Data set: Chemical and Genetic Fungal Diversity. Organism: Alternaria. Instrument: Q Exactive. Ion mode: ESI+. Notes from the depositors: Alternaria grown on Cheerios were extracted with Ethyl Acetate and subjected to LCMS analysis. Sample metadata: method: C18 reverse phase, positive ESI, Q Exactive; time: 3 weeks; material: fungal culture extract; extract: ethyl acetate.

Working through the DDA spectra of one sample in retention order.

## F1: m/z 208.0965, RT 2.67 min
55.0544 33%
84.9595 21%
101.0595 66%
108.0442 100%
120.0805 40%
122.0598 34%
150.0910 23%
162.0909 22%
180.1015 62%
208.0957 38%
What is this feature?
Ion formula C11H14NO3+; adduct and structure open. Confidence 0.99.
Peak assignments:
- 208.0957 precursor
- 180.1015 C10H14NO2+ loss of CO
- 162.0909 C10H12NO+ loss of CH2O2
- 150.0910 C9H12NO+ loss of C2H2O2
- 122.0598 C7H8NO+ loss of C4H6O2
- 120.0805 C8H10N+ loss of C3H4O3
- 108.0442 C6H6NO+
- 101.0595 C5H9O2+
- 55.0544 C4H7+

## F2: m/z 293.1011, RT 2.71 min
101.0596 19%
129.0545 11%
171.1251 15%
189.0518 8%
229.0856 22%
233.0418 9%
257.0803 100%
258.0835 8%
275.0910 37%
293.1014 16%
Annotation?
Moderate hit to Altenuene, COc1cc(O)c2c(c1)C1=CC(O)C(O)CC1(C)OC2=O; C15H16O6 as [M+H]+. The formula is firmer than the structure. Compound class: Benzopyrans.
Peak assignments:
- 293.1014 precursor
- 275.0910 C15H15O5+ loss of H2O
- 257.0803 C15H13O4+ loss of 2 H2O
- 229.0856 C14H13O3+ loss of CH2O2 + H2O

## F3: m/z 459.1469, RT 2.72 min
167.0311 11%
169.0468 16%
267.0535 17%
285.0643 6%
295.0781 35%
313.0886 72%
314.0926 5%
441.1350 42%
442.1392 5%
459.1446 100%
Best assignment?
C18H28NaO12+; most likely C18H28O12 as [M+Na]+. No structure assigned. Confidence 0.96.
Peak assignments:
- 459.1446 precursor
- 441.1350 C18H26NaO11+ loss of H2O
- 313.0886 C12H18NaO8+
- 295.0781 C12H16NaO7+
- 169.0468 C6H10NaO4+
- 167.0311 C6H8NaO4+

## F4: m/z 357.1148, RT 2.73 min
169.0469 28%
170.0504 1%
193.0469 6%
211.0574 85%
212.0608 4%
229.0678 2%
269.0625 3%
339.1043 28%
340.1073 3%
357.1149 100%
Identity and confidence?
C14H22NaO9+; most likely C14H22O9 as [M+Na]+. No structure assigned. Confidence 0.98.
Peak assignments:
- 357.1149 precursor
- 339.1043 C14H20NaO8+ loss of H2O
- 211.0574 C8H12NaO5+
- 193.0469 C8H10NaO4+
- 169.0469 C6H10NaO4+

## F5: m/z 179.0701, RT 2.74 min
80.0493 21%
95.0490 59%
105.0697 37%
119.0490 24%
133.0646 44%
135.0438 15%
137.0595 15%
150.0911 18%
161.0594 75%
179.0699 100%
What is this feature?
C10H11O3+; most likely C10H10O3 as [M+H]+. No structure assigned. Confidence 0.85.
Peak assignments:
- 179.0699 precursor
- 161.0594 C10H9O2+ loss of H2O
- 137.0595 C8H9O2+ loss of C2H2O
- 135.0438 C8H7O2+ loss of C2H4O
- 133.0646 C9H9O+ loss of CH2O2
- 119.0490 C8H7O+ loss of C2H4O2
- 105.0697 C8H9+ loss of C2H2O3
- 95.0490 C6H7O+ loss of C4H4O2

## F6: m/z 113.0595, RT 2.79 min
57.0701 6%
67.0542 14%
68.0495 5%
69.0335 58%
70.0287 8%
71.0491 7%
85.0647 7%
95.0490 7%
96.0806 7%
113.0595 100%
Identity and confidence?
Ion formula C6H9O2+; adduct and structure open. Confidence 1.00.
Candidates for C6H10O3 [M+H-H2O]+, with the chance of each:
- (Hydroxyethyl)methacrylate, C=C(C)C(=O)OCCO, p=0.14
- other, p=0.86
Peak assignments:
- 113.0595 precursor
- 95.0490 C6H7O+ loss of H2O
- 85.0647 C5H9O+ loss of CO
- 71.0491 C4H7O+ loss of C2H2O
- 69.0335 C4H5O+ loss of C2H4O
- 67.0542 C5H7+ loss of CH2O2
- 57.0701 C4H9+ loss of C2O2

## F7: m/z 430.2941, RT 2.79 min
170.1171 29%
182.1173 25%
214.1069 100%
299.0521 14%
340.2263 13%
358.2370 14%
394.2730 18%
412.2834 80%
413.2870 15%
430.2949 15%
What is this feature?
C26H39NO4, [M+H]+, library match (level 2). SMILES CCC(C)c1c(O)c(C(=O)C2C3C(C)CC(C)CC3C=CC2C2(C)OC2C)c(O)n1C.
Peak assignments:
- 430.2949 precursor
- 412.2834 C26H38NO3+ loss of H2O
- 394.2730 C26H36NO2+ loss of 2 H2O
- 358.2370 C22H32NO3+ from *C1C=CC2CC(C)CC(C)C2C1C(=O)c1c(O)c(C(C)CC)n(C)c1O
- 340.2263 C22H30NO2+ loss of C4H10O2
- 214.1069 C10H16NO4+
- 182.1173 C10H16NO2+
- 170.1171 C9H16NO2+ from *c1c(O)c(C(C)CC)n(C)c1O

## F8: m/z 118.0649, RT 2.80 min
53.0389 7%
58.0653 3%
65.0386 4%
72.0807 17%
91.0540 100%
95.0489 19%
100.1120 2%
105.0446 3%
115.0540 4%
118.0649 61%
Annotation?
Ion formula C8H8N+; adduct and structure open. Confidence 1.00.
Peak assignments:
- 118.0649 precursor
- 91.0540 C7H7+ loss of HCN
- 53.0389 C4H5+ loss of C4H3N

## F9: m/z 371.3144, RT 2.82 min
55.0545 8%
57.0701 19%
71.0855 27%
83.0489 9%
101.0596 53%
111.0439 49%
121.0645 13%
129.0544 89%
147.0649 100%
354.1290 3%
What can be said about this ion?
Tentative: Di(2-ethylhexyl) adipate (C22H42O4, [M+H]+), CCCCC(CC)COC(=O)CCCCC(=O)OCC(CC)CCCC, or a close isomer.
Peak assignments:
- 147.0649 C6H11O4+
- 129.0544 C6H9O3+
- 111.0439 C6H7O2+
- 101.0596 C5H9O2+
- 83.0489 C5H7O+
- 71.0855 C5H11+
- 57.0701 C4H9+
- 55.0545 C4H7+

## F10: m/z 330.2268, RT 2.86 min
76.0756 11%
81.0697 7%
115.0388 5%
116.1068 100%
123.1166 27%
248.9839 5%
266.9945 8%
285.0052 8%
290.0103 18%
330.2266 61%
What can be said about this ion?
C17H32NO5+; most likely C17H31NO5 as [M+H]+. No structure assigned. Class: Fatty Acyls. Confidence 0.94.
Candidates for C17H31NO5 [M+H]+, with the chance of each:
- COCCN1C(C)(C)CC(OC(=O)CCCC(=O)O)CC1(C)C (in silico), p=0.09
- COCCN1C(C)(C)CC(OC(=O)CCC(=O)OC)CC1(C)C (in silico), p=0.06
- other, p=0.85
Peak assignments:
- 330.2266 precursor
- 123.1166 C9H15+
- 116.1068 C6H14NO+
- 115.0388 C5H7O3+
- 81.0697 C6H9+
- 76.0756 C3H10NO+

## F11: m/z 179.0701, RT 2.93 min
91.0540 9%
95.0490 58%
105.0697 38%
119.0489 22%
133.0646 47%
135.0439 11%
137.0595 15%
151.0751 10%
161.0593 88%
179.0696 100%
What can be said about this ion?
C10H11O3+; most likely C10H10O3 as [M+H]+. No structure assigned. Confidence 0.86.
Peak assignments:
- 179.0696 precursor
- 161.0593 C10H9O2+ loss of H2O
- 151.0751 C9H11O2+ loss of CO
- 137.0595 C8H9O2+ loss of C2H2O
- 135.0439 C8H7O2+ loss of C2H4O
- 133.0646 C9H9O+ loss of CH2O2
- 119.0489 C8H7O+ loss of C2H4O2
- 105.0697 C8H9+ loss of C2H2O3
- 95.0490 C6H7O+ loss of C4H4O2
- 91.0540 C7H7+ loss of C3H4O3

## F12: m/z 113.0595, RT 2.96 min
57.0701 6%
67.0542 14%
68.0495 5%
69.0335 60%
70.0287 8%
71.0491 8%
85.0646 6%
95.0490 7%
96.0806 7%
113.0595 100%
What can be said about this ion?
Ion formula C6H9O2+; adduct and structure open. Confidence 1.00.
Candidates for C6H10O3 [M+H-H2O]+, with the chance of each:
- (Hydroxyethyl)methacrylate, C=C(C)C(=O)OCCO, p=0.14
- other, p=0.86
Peak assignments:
- 113.0595 precursor
- 95.0490 C6H7O+ loss of H2O
- 85.0646 C5H9O+ loss of CO
- 71.0491 C4H7O+ loss of C2H2O
- 69.0335 C4H5O+ loss of C2H4O
- 67.0542 C5H7+ loss of CH2O2
- 57.0701 C4H9+ loss of C2O2

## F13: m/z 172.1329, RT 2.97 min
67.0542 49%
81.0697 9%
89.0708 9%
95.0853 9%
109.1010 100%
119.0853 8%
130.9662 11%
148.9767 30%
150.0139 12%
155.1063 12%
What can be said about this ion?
C9H18NO2+; most likely C9H14O2 as [M+NH4]+. No structure assigned. Confidence 0.93.
Peak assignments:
- 155.1063 C9H15O2+ loss of NH3
- 119.0853 C9H11+ loss of 2 H2O + NH3
- 109.1010 C8H13+ loss of CH5NO2
- 95.0853 C7H11+ loss of C2H7NO2
- 81.0697 C6H9+ loss of C3H9NO2
- 67.0542 C5H7+

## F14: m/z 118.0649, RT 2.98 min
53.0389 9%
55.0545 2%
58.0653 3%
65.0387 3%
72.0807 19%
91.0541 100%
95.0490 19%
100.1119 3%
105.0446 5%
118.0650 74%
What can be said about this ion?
Ion formula C8H8N+; adduct and structure open. May be an in-source fragment. Confidence 1.00.
Peak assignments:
- 91.0541 C7H7+ loss of HCN
- 53.0389 C4H5+ loss of C4H3N

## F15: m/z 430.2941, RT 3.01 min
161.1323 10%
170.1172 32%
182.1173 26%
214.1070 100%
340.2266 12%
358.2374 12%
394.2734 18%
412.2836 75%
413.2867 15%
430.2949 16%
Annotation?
Level 2: C26H39NO4 | [M+H]+ | CCC(C)c1c(O)c(C(=O)C2C3C(C)CC(C)CC3C=CC2C2(C)OC2C)c(O)n1C.
Peak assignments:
- 430.2949 precursor
- 412.2836 C26H38NO3+ loss of H2O
- 394.2734 C26H36NO2+ loss of 2 H2O
- 358.2374 C22H32NO3+ from *C1C=CC2CC(C)CC(C)C2C1C(=O)c1c(O)c(C(C)CC)n(C)c1O
- 340.2266 C22H30NO2+ loss of C4H10O2
- 214.1070 C10H16NO4+
- 182.1173 C10H16NO2+
- 170.1172 C9H16NO2+ from *c1c(O)c(C(C)CC)n(C)c1O
- 161.1323 C12H17+

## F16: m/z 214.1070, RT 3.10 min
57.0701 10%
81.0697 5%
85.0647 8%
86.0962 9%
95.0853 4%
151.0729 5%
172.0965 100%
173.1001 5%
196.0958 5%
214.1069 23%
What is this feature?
Ion formula C10H16NO4+; adduct and structure open. Confidence 1.00.
Peak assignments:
- 214.1069 precursor
- 196.0958 C10H14NO3+ loss of H2O
- 172.0965 C8H14NO3+ loss of C2H2O
- 95.0853 C7H11+
- 86.0962 C5H12N+
- 85.0647 C5H9O+
- 81.0697 C6H9+
- 57.0701 C4H9+

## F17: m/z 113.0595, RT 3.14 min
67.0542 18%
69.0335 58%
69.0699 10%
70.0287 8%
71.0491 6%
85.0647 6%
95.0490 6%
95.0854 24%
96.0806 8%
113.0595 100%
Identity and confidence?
Ion formula C6H9O2+; adduct and structure open. Confidence 1.00.
Candidates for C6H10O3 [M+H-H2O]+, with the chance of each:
- (Hydroxyethyl)methacrylate, C=C(C)C(=O)OCCO, p=0.14
- other, p=0.86
Peak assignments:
- 113.0595 precursor
- 95.0490 C6H7O+ loss of H2O
- 85.0647 C5H9O+ loss of CO
- 71.0491 C4H7O+ loss of C2H2O
- 69.0699 C5H9+ loss of CO2
- 69.0335 C4H5O+ loss of C2H4O
- 67.0542 C5H7+ loss of CH2O2

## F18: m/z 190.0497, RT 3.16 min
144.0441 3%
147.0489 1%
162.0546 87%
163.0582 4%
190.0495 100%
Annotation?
C10H8NO3+; most likely C10H7NO3 as [M+H]+. No structure assigned. Confidence 0.92.
Candidates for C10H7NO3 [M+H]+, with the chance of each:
- Kynurenic acid, O=C(O)c1cc(=O)c2ccccc2[nH]1, p=0.35
- 8-hydroxy-2-quinolinecarboxylic acid, O=C(O)c1ccc2cccc(O)c2n1, p=0.09
- other, p=0.56
Peak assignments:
- 190.0495 precursor
- 162.0546 C9H8NO2+ loss of CO

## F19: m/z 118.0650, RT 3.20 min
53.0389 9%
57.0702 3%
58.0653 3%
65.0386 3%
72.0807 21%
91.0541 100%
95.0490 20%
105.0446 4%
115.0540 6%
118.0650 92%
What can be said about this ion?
Ion formula C8H8N+; adduct and structure open. Confidence 1.00.
Peak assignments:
- 118.0650 precursor
- 91.0541 C7H7+ loss of HCN
- 53.0389 C4H5+ loss of C4H3N

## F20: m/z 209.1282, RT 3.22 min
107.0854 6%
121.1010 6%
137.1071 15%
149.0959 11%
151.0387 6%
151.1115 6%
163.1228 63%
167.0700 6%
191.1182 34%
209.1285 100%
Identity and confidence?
Ion formula C11H17N2O2+; adduct and structure open. Confidence 0.98.
Peak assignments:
- 209.1285 precursor
- 191.1182 C11H15N2O+ loss of H2O
- 163.1228 C10H15N2+ loss of CH2O2
- 151.1115 C10H15O+ loss of CH2N2O
- 149.0959 C10H13O+ loss of CH4N2O
- 137.1071 C8H13N2+ loss of C3H4O2
- 107.0854 C8H11+

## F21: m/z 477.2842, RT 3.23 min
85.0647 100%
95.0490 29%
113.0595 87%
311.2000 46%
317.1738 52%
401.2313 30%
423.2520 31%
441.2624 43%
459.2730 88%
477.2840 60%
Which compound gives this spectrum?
Ion formula C27H41O7+; adduct and structure open. Confidence 0.99.
Peak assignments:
- 477.2840 precursor
- 459.2730 C27H39O6+ loss of H2O
- 441.2624 C27H37O5+ loss of 2 H2O
- 423.2520 C27H35O4+ loss of 3 H2O
- 401.2313 C24H33O5+ loss of C3H8O2
- 317.1738 C19H25O4+
- 311.2000 C21H27O2+
- 113.0595 C6H9O2+
- 95.0490 C6H7O+
- 85.0647 C5H9O+

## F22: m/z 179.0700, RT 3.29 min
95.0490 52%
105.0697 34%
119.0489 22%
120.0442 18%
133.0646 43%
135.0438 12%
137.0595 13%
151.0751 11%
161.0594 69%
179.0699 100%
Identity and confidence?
C10H11O3+; most likely C10H10O3 as [M+H]+. No structure assigned. Confidence 0.87.
Peak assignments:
- 179.0699 precursor
- 161.0594 C10H9O2+ loss of H2O
- 151.0751 C9H11O2+ loss of CO
- 137.0595 C8H9O2+ loss of C2H2O
- 135.0438 C8H7O2+ loss of C2H4O
- 133.0646 C9H9O+ loss of CH2O2
- 119.0489 C8H7O+ loss of C2H4O2
- 105.0697 C8H9+ loss of C2H2O3
- 95.0490 C6H7O+ loss of C4H4O2

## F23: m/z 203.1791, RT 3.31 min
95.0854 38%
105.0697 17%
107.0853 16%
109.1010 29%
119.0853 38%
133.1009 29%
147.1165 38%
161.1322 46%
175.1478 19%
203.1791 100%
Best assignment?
Ion formula C15H23+; adduct and structure open. Confidence 1.00.
Peak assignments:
- 203.1791 precursor
- 175.1478 C13H19+ loss of C2H4
- 161.1322 C12H17+ loss of C3H6
- 147.1165 C11H15+ loss of C4H8
- 133.1009 C10H13+ loss of C5H10
- 119.0853 C9H11+ loss of C6H12
- 109.1010 C8H13+ loss of C7H10
- 107.0853 C8H11+ loss of C7H12
- 105.0697 C8H9+ loss of C7H14
- 95.0854 C7H11+

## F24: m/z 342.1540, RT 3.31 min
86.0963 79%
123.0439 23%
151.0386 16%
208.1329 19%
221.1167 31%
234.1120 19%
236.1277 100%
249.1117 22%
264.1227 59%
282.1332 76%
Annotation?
Ion formula C16H24NO7+; adduct and structure open. Confidence 0.99.
Peak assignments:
- 282.1332 C14H20NO5+ loss of C2H4O2
- 264.1227 C14H18NO4+ loss of C2H6O3
- 249.1117 C14H17O4+ loss of C2H7NO3
- 236.1277 C13H18NO3+
- 234.1120 C13H16NO3+
- 221.1167 C13H17O3+
- 208.1329 C12H18NO2+
- 151.0386 C8H7O3+
- 123.0439 C7H7O2+
- 86.0963 C5H12N+

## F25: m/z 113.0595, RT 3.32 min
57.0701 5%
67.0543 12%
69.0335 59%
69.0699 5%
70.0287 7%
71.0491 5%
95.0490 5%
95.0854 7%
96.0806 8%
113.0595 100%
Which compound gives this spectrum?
Ion formula C6H9O2+; adduct and structure open. Confidence 1.00.
Candidates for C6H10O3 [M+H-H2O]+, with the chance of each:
- (Hydroxyethyl)methacrylate, C=C(C)C(=O)OCCO, p=0.14
- other, p=0.86
Peak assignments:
- 113.0595 precursor
- 95.0490 C6H7O+ loss of H2O
- 71.0491 C4H7O+ loss of C2H2O
- 69.0699 C5H9+ loss of CO2
- 69.0335 C4H5O+ loss of C2H4O
- 67.0543 C5H7+ loss of CH2O2
- 57.0701 C4H9+ loss of C2O2

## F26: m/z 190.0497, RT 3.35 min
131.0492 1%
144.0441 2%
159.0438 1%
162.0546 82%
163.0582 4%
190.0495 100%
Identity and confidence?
C10H8NO3+; most likely C10H7NO3 as [M+H]+. No structure assigned. Confidence 0.95.
Candidates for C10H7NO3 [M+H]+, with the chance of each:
- Kynurenic acid, O=C(O)c1cc(=O)c2ccccc2[nH]1, p=0.34
- 8-hydroxy-2-quinolinecarboxylic acid, O=C(O)c1ccc2cccc(O)c2n1, p=0.08
- other, p=0.58
Peak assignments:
- 190.0495 precursor
- 162.0546 C9H8NO2+ loss of CO

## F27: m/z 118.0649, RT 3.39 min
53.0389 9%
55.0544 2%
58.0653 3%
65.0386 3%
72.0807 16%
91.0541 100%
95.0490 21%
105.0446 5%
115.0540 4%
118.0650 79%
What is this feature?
Ion formula C8H8N+; adduct and structure open. Confidence 1.00.
Peak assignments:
- 118.0650 precursor
- 91.0541 C7H7+ loss of HCN
- 53.0389 C4H5+ loss of C4H3N

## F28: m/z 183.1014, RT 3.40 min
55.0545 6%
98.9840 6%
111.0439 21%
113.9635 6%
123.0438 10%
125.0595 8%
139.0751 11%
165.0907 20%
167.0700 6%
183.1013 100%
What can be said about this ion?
Ion formula C10H15O3+; adduct and structure open. Confidence 1.00.
Peak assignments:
- 183.1013 precursor
- 167.0700 C9H11O3+ loss of CH4
- 165.0907 C10H13O2+ loss of H2O
- 139.0751 C8H11O2+ loss of C2H4O
- 125.0595 C7H9O2+ loss of C3H6O
- 123.0438 C7H7O2+ loss of C3H8O
- 111.0439 C6H7O2+ loss of C4H8O
- 55.0545 C4H7+

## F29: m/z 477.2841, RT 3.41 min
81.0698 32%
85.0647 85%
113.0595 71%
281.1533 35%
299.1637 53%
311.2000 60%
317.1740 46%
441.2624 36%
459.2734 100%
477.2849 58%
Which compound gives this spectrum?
Ion formula C27H41O7+; adduct and structure open. Confidence 0.99.
Peak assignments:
- 477.2849 precursor
- 459.2734 C27H39O6+ loss of H2O
- 441.2624 C27H37O5+ loss of 2 H2O
- 317.1740 C19H25O4+
- 311.2000 C21H27O2+
- 299.1637 C19H23O3+
- 113.0595 C6H9O2+
- 85.0647 C5H9O+
- 81.0698 C6H9+

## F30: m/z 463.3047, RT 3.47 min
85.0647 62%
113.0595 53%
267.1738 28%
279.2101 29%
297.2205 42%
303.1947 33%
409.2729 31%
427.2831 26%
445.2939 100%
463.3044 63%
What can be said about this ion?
Ion formula C27H43O6+; adduct and structure open. Class: Steroids and steroid derivatives. Confidence 1.00.
Peak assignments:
- 463.3044 precursor
- 445.2939 C27H41O5+ loss of H2O
- 427.2831 C27H39O4+ loss of 2 H2O
- 409.2729 C27H37O3+ loss of 3 H2O
- 303.1947 C19H27O3+
- 297.2205 C21H29O+
- 113.0595 C6H9O2+
- 85.0647 C5H9O+

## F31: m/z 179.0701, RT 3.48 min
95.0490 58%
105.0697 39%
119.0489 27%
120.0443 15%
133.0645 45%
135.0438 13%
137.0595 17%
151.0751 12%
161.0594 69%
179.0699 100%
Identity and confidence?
Ion formula C10H11O3+; adduct and structure open. Confidence 1.00.
Peak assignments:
- 179.0699 precursor
- 161.0594 C10H9O2+ loss of H2O
- 151.0751 C9H11O2+ loss of CO
- 137.0595 C8H9O2+ loss of C2H2O
- 135.0438 C8H7O2+ loss of C2H4O
- 133.0645 C9H9O+ loss of CH2O2
- 119.0489 C8H7O+ loss of C2H4O2
- 105.0697 C8H9+ loss of C2H2O3
- 95.0490 C6H7O+ loss of C4H4O2

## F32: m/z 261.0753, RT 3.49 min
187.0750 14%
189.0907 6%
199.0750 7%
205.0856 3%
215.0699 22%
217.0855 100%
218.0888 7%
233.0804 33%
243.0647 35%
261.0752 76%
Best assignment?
Ion formula C14H13O5+; adduct and structure open. Confidence 1.00.
Peak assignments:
- 261.0752 precursor
- 243.0647 C14H11O4+ loss of H2O
- 233.0804 C13H13O4+ loss of CO
- 217.0855 C13H13O3+ loss of CO2
- 215.0699 C13H11O3+ loss of CH2O2
- 199.0750 C13H11O2+ loss of CH2O3
- 189.0907 C12H13O2+ loss of C2O3
- 187.0750 C12H11O2+ loss of C2H2O3

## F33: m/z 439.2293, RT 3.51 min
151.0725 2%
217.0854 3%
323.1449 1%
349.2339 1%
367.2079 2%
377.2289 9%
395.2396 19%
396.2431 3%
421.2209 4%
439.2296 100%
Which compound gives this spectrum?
C21H36NaO8+; most likely C21H36O8 as [M+Na]+. No structure assigned. Confidence 0.94.
Peak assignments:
- 439.2296 precursor
- 395.2396 C20H36NaO6+ loss of CO2
- 377.2289 C20H34NaO5+ loss of CH2O3
- 367.2079 C18H32NaO6+ loss of C3H4O2
- 349.2339 C19H34NaO4+ loss of C2H2O4
- 217.0854 C13H13O3+
- 151.0725 C7H12NaO2+

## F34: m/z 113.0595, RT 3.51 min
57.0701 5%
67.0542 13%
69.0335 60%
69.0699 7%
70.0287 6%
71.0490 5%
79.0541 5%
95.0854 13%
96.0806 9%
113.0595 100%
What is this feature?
Ion formula C6H9O2+; adduct and structure open. Confidence 1.00.
Candidates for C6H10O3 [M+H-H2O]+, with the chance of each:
- (Hydroxyethyl)methacrylate, C=C(C)C(=O)OCCO, p=0.14
- other, p=0.86
Peak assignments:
- 113.0595 precursor
- 71.0490 C4H7O+ loss of C2H2O
- 69.0699 C5H9+ loss of CO2
- 69.0335 C4H5O+ loss of C2H4O
- 67.0542 C5H7+ loss of CH2O2
- 57.0701 C4H9+ loss of C2O2

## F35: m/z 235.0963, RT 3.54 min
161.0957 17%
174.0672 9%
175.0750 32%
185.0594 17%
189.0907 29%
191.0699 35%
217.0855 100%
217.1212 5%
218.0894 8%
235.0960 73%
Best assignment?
Ion formula C13H15O4+; adduct and structure open. Confidence 1.00.
Peak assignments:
- 235.0960 precursor
- 217.0855 C13H13O3+ loss of H2O
- 191.0699 C11H11O3+ loss of C2H4O
- 189.0907 C12H13O2+ loss of CH2O2
- 185.0594 C12H9O2+ loss of CH6O2
- 175.0750 C11H11O2+ loss of C2H4O2
- 161.0957 C11H13O+ loss of C2H2O3

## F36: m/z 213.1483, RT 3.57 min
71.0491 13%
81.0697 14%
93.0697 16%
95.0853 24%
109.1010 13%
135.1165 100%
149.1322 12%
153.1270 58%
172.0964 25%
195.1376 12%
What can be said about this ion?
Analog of FA 12:1;O; mass difference -2.0157, -H2. So [M+H]+ of C12H20O3. The formula is firmer than the structure.
Peak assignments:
- 195.1376 C12H19O2+ loss of H2O
- 153.1270 C10H17O+ loss of C2H4O2
- 135.1165 C10H15+ loss of C2H6O3
- 109.1010 C8H13+
- 95.0853 C7H11+
- 93.0697 C7H9+
- 81.0697 C6H9+
- 71.0491 C4H7O+

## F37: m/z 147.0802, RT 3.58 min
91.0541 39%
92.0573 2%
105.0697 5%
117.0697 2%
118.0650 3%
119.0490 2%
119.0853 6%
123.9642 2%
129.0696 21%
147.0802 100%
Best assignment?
Ion formula C10H11O+; adduct and structure open. Class: Benzene and substituted derivatives. Confidence 1.00.
Peak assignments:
- 147.0802 precursor
- 129.0696 C10H9+ loss of H2O
- 119.0853 C9H11+ loss of CO
- 119.0490 C8H7O+ loss of C2H4
- 117.0697 C9H9+ loss of CH2O
- 105.0697 C8H9+ loss of C2H2O
- 91.0541 C7H7+ loss of C3H4O

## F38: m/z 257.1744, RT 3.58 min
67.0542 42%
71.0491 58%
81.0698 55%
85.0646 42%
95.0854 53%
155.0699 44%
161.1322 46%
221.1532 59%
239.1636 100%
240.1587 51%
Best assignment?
Ion formula C14H25O4+; adduct and structure open. Confidence 0.99.
Peak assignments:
- 239.1636 C14H23O3+ loss of H2O
- 221.1532 C14H21O2+ loss of 2 H2O
- 161.1322 C12H17+ loss of C2H8O4
- 155.0699 C8H11O3+
- 95.0854 C7H11+
- 85.0646 C5H9O+
- 81.0698 C6H9+
- 71.0491 C4H7O+
- 67.0542 C5H7+
